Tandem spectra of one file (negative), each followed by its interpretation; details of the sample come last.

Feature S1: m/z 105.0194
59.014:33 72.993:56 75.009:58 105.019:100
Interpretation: Ion formula C3H5O4-; adduct and structure open. (p = 1.00).
Annotated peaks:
  59.014: C2H3O2- (loss of CH2O2)
  72.993: C2HO3- (loss of CH4O)
  75.009: C2H3O3- (loss of CH2O)
  105.019: C3H5O4- precursor

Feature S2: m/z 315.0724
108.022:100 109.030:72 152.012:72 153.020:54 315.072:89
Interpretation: Likely formula C13H16O9 ([M-H]-, ion C13H15O9-). Class: Organooxygen compounds. (p = 1.00).
Annotated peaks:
  108.022: C6H4O2-•
  109.030: C6H5O2-
  152.012: C7H4O4-•
  153.020: C7H5O4-
  315.072: C13H15O9- precursor
Chance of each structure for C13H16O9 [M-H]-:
  gentisic acid 5-O-beta-glucoside, O=C(O)c1cc(OC2OC(CO)C(O)C(O)C2O)ccc1O (15%)
  Protocatechuic acid 4-O-beta-glucoside, O=C(O)c1ccc(OC2OC(CO)C(O)C(O)C2O)c(O)c1 (4%)
  2,3-dihydroxybenzoic acid 3-O-glucoside, O=C(O)c1cccc(OC2OC(CO)C(O)C(O)C2O)c1O (3%)
  2,5-dihydroxybenzoic acid 2-O-glucoside, O=C(O)c1cc(O)ccc1OC1OC(CO)C(O)C(O)C1O (3%)
  other (75%)

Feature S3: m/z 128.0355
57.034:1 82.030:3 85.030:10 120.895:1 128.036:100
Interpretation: Ion formula C5H6NO3-; adduct and structure open. (p = 1.00).
Annotated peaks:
  57.034: C3H5O- (loss of C2HNO2)
  82.030: C4H4NO- (loss of CH2O2)
  85.030: C4H5O2- (loss of HNCO)
  128.036: C5H6NO3- precursor

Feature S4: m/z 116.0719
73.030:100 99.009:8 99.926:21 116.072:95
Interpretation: Likely formula C5H11NO2 ([M-H]-, ion C5H10NO2-). Class: Carboxylic acids and derivatives. (p = 0.93).
Annotated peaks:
  73.030: C3H5O2- (loss of C2H5N)
  116.072: C5H10NO2- precursor
Chance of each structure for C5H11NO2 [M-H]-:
  VALINE, CC(C)C(N)C(=O)O (10%)
  other (90%)

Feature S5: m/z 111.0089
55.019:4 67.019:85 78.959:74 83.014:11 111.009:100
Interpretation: Likely formula C5H4O3 ([M-H]-, ion C5H3O3-). (p = 0.99).
Annotated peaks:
  55.019: C3H3O- (loss of C2O2)
  67.019: C4H3O- (loss of CO2)
  83.014: C4H3O2- (loss of CO)
  111.009: C5H3O3- precursor
Chance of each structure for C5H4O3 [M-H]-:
  O=C1C=CC(=CO)O1 (in silico) (14%)
  3-hydroxy-2H-pyran-2-one, O=c1occcc1O (8%)
  Citraconic anhydride, CC1=CC(=O)OC1=O (5%)
  other (73%)

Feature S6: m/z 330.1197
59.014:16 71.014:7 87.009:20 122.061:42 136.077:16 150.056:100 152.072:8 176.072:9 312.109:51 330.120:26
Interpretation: Likely formula C14H21NO8 ([M-H]-, ion C14H20NO8-). Class: Pyridines and derivatives. (p = 0.98).
Annotated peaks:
  59.014: C2H3O2-
  71.014: C3H3O2-
  87.009: C3H3O3-
  122.061: C7H8NO-
  136.077: C8H10NO-
  150.056: C8H8NO2-
  152.072: C8H10NO2-
  176.072: C10H10NO2-
  312.109: C14H18NO7- (loss of H2O)
  330.120: C14H20NO8- precursor
Chance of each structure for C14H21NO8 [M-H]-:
  Pyridoxine + O-Hex, Cc1ncc(COC2OC(CO)C(O)C(O)C2O)c(CO)c1O (26%)
  Cc1ncc(COC2(CO)OC(CO)C(O)C2O)c(CO)c1O (12%)
  Cc1ncc(COCC2OC(O)C(O)C(O)C2O)c(CO)c1O (7%)
  other (55%)

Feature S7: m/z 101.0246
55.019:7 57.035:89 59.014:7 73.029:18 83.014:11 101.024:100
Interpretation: Ion formula C4H5O3-; adduct and structure open. (p = 1.00).
Annotated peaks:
  55.019: C3H3O- (loss of CH2O2)
  57.035: C3H5O- (loss of CO2)
  59.014: C2H3O2- (loss of C2H2O)
  73.029: C3H5O2- (loss of CO)
  83.014: C4H3O2- (loss of H2O)
  101.024: C4H5O3- precursor

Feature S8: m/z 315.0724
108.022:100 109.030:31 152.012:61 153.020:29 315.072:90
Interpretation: Likely formula C13H16O9 ([M-H]-, ion C13H15O9-). (p = 1.00).
Annotated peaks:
  108.022: C6H4O2-•
  109.030: C6H5O2-
  152.012: C7H4O4-•
  153.020: C7H5O4-
  315.072: C13H15O9- precursor
Chance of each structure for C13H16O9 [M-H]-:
  gentisic acid 5-O-beta-glucoside, O=C(O)c1cc(OC2OC(CO)C(O)C(O)C2O)ccc1O (15%)
  Protocatechuic acid 4-O-beta-glucoside, O=C(O)c1ccc(OC2OC(CO)C(O)C(O)C2O)c(O)c1 (4%)
  2,3-dihydroxybenzoic acid 3-O-glucoside, O=C(O)c1cccc(OC2OC(CO)C(O)C(O)C2O)c1O (3%)
  2,5-dihydroxybenzoic acid 2-O-glucoside, O=C(O)c1cc(O)ccc1OC1OC(CO)C(O)C(O)C1O (3%)
  other (75%)

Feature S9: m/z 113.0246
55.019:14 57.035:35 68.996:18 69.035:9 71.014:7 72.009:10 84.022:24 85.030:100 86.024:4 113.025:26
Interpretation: Likely formula C5H6O3 ([M-H]-, ion C5H5O3-). (p = 0.96).
Annotated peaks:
  55.019: C3H3O- (loss of C2H2O2)
  57.035: C3H5O- (loss of C2O2)
  69.035: C4H5O- (loss of CO2)
  71.014: C3H3O2- (loss of C2H2O)
  85.030: C4H5O2- (loss of CO)
  113.025: C5H5O3- precursor
Chance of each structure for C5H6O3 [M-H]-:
  CC1=C(O)C(=O)CO1 (37%)
  2-hydroxypent-2-enedial, O=CCC=C(O)C=O (12%)
  2-hydroxy-5-methylfuran-3-one, CC1=CC(=O)C(O)O1 (4%)
  other (47%)

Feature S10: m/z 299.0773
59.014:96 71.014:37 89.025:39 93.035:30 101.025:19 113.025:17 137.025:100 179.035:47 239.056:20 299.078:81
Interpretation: Ion formula C13H15O8-; adduct and structure open. (p = 1.00).
Annotated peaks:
  59.014: C2H3O2-
  71.014: C3H3O2-
  89.025: C3H5O3-
  93.035: C6H5O-
  101.025: C4H5O3-
  113.025: C5H5O3-
  137.025: C7H5O3-
  179.035: C9H7O4-
  239.056: C11H11O6- (loss of C2H4O2)
  299.078: C13H15O8- precursor

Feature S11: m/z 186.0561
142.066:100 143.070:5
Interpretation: Likely formula C11H9NO2 ([M-H]-, ion C11H8NO2-). (p = 0.98).
Annotated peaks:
  142.066: C10H8N- (loss of CO2)
Chance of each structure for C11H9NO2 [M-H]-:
  Indoleacrylic acid, O=C(O)C=Cc1c[nH]c2ccccc12 (41%)
  1-methyl-1,4-dihydrofuro[3,4-b]indol-3-one, CC1OC(=O)c2[nH]c3ccccc3c21 (4%)
  other (55%)

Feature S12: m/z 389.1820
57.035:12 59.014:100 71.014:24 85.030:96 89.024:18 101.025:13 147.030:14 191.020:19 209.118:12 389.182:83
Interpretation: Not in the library, but it fragments like 2-[2-[(Z)-pent-2-enyl]-3-[3,4,5-trihydroxy-6-(hydroxymethyl)oxan-2-yl]oxycyclopentyl]acetic acid (CCC=CCC1C(CC(=O)O)CCC1OC1OC(CO)C(O)C(O)C1O) offset by +15.9949 = +O. Likely C18H30O9, observed as [M-H]-. Probably an extra oxygen (hydroxylated or oxidized form); the site is not known. The formula is firmer than the structure.
Annotated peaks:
  57.035: C3H5O-
  59.014: C2H3O2-
  71.014: C3H3O2-
  85.030: C4H5O2-
  89.024: C3H5O3-
  101.025: C4H5O3-
  209.118: C12H17O3-
  389.182: C18H29O9- precursor

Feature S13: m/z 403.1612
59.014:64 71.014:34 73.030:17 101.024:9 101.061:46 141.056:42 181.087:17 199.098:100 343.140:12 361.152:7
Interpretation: Ion formula C18H27O10-; adduct and structure open. (p = 1.00).
Annotated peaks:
  59.014: C2H3O2-
  71.014: C3H3O2-
  73.030: C3H5O2-
  101.024: C4H5O3-
  101.061: C5H9O2-
  141.056: C7H9O3-
  181.087: C10H13O3-
  199.098: C10H15O4-
  343.140: C16H23O8- (loss of C2H4O2)
  361.152: C16H25O9- (loss of C2H2O)

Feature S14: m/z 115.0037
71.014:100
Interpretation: Likely formula C4H4O4 ([M-H]-, ion C4H3O4-). (p = 0.99).
Annotated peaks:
  71.014: C3H3O2- (loss of CO2)
Chance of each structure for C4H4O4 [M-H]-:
  Fumaric acid, O=C(O)C=CC(=O)O (38%)
  3-hydroxy-4-oxobut-2-enoic acid, O=CC(O)=CC(=O)O (6%)
  other (56%)

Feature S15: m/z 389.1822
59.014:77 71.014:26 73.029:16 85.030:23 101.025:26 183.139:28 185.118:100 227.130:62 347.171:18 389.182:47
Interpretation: Ion formula C18H29O9-; adduct and structure open. (p = 0.99).
Annotated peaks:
  59.014: C2H3O2-
  71.014: C3H3O2-
  73.029: C3H5O2-
  85.030: C4H5O2-
  101.025: C4H5O3-
  183.139: C11H19O2-
  185.118: C10H17O3-
  227.130: C12H19O4-
  347.171: C16H27O8- (loss of C2H2O)
  389.182: C18H29O9- precursor

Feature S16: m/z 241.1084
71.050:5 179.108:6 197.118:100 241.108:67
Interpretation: Likely formula C12H18O5 ([M-H]-, ion C12H17O5-). (p = 1.00).
Annotated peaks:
  71.050: C4H7O-
  179.108: C11H15O2- (loss of CH2O3)
  197.118: C11H17O3- (loss of CO2)
  241.108: C12H17O5- precursor

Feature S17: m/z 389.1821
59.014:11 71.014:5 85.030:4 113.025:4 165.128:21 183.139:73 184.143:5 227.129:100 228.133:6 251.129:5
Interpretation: Likely formula C18H30O9 ([M-H]-, ion C18H29O9-). (p = 0.99).
Annotated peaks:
  59.014: C2H3O2-
  71.014: C3H3O2-
  85.030: C4H5O2-
  113.025: C5H5O3-
  165.128: C11H17O-
  183.139: C11H19O2-
  227.129: C12H19O4-
  251.129: C14H19O4-

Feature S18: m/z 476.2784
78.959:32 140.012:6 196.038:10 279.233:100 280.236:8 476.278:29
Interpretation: LPE 18:2, C23H44NO7P, [M-H]-; lysophosphatidylethanolamine by its class-specific fragments.
Annotated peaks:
  78.959: O3P-
  140.012: C2H7NO4P-
  196.038: C5H11NO5P-
  279.233: C18H31O2-
  476.278: C23H43NO7P- precursor

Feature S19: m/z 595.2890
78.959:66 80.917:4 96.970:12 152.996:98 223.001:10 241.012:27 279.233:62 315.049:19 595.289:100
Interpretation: LPI 18:2, C27H49O12P, [M-H]-; lysophosphatidylinositol by its class-specific fragments.
Annotated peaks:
  78.959: O3P-
  96.970: H2O4P-
  152.996: C3H6O5P-
  223.001: C6H8O7P-
  241.012: C6H10O8P-
  279.233: C18H31O2-
  315.049: C9H16O10P-
  595.289: C27H48O12P- precursor

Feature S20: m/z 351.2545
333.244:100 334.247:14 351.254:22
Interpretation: Likely formula C21H36O4 ([M-H]-, ion C21H35O4-). (p = 0.95).
Annotated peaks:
  333.244: C21H33O3- (loss of H2O)
  351.254: C21H35O4- precursor

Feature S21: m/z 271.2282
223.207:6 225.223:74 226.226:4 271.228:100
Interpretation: Ion formula C16H31O3-; adduct and structure open. (p = 1.00).
Annotated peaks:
  223.207: C15H27O- (loss of CH4O2)
  225.223: C15H29O- (loss of CH2O2)
  271.228: C16H31O3- precursor

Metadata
Acquired on: Q Exactive Orbitrap
